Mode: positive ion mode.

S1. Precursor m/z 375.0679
119.049 13 C8H7O+
147.039 10
169.021 29
183.022 13
205.027 11
211.020 5 C7H8NaO6+
229.031 100 C7H10NaO7+
229.134 5
230.041 33
231.050 8 C9H11O7+
241.021 12
267.127 5
357.045 10
375.071 85 precursor
Likely formula C16H16O9 ([M+Na]+, ion C16H16NaO9+). Elutes at 2.9 min.
Candidates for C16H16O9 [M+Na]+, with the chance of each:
  COC(=O)C(CC(=O)O)C(OC(=O)C=Cc1ccc(O)cc1)C(=O)O (in silico) (0.10)
  COC(=O)CC(C(=O)O)C(OC(=O)C=Cc1ccc(O)cc1)C(=O)O (0.09)
  not listed (0.81)

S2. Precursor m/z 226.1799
81.071 8
93.071 10 C7H9+
95.085 31 C7H11+
109.101 8 C8H13+
121.098 10
131.086 15 C10H11+
138.127 12 C9H16N+
147.112 17
149.132 25 C11H17+
162.007 8
163.149 22 C12H19+
173.132 29 C13H17+
180.173 9 C12H22N+
181.163 14
190.158 8 C13H20N+
191.142 20 C13H19O+
193.158 9
209.082 9
209.154 43 C13H21O2+
212.141 9
221.149 15
226.180 100 precursor
Composition C13H24NO2+; not identified further. Elutes at 10.1 min.

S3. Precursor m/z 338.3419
83.084 4 C6H11+
95.085 2 C7H11+
97.100 3 C7H13+
100.075 1 C5H10NO+
109.100 2 C8H13+
111.116 2 C8H15+
114.091 2 C6H12NO+
125.096 1 C8H13O+
125.131 1 C9H17+
128.107 2 C7H14NO+
135.116 3 C10H15+
142.121 2 C8H16NO+
170.152 2 C10H20NO+
184.169 1 C11H22NO+
198.185 1 C12H24NO+
212.201 2 C13H26NO+
226.215 2 C14H28NO+
303.306 6 C22H39+
304.307 2
321.315 15 C22H41O+
322.318 2
338.342 100 precursor
[M+H]+ of FA 22:1 amide, C22H43NO; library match, given at the level the spectrum supports. Class: fatty acid amide. Elutes at 11.4 min.

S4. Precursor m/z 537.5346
80.947 2
160.987 3
193.087 3
281.303 4
282.278 100 C18H36NO+
283.284 15
284.282 6
294.791 3
299.303 21 C18H39N2O+
300.309 8
332.059 3
358.966 3
423.181 2
537.533 21 precursor
Likely formula C34H68N2O2 ([M+H]+, ion C34H69N2O2+). Class: Fatty Acyls. Elutes at 14.2 min.
Candidates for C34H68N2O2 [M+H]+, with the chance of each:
  N-[2-(hexadecanoylamino)ethyl]hexadecanamide, CCCCCCCCCCCCCCCC(=O)NCCNC(=O)CCCCCCCCCCCCCCC (0.55)
  not listed (0.45)

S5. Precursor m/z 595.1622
79.017 4
85.027 6
129.036 3
129.054 4 C6H9O3+
147.074 6
273.093 2
287.054 100 C15H11O6+
288.058 18
289.083 3
300.039 2
365.872 3
373.840 4
406.804 2
449.104 15 C21H21O11+
451.807 2
507.815 2
523.031 3
528.886 3
529.518 3
538.814 3
592.251 3
Composition C27H31O15+; not identified further. Class: Flavonoids. Elutes at 2.6 min.

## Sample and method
Source: Citrus medica
Instrument: maXis 4G
Study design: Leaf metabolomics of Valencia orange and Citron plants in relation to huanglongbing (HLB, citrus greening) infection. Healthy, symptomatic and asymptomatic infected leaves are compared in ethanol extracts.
Material: leaf
Strain: Citron
Extract: ethanol
Dataset: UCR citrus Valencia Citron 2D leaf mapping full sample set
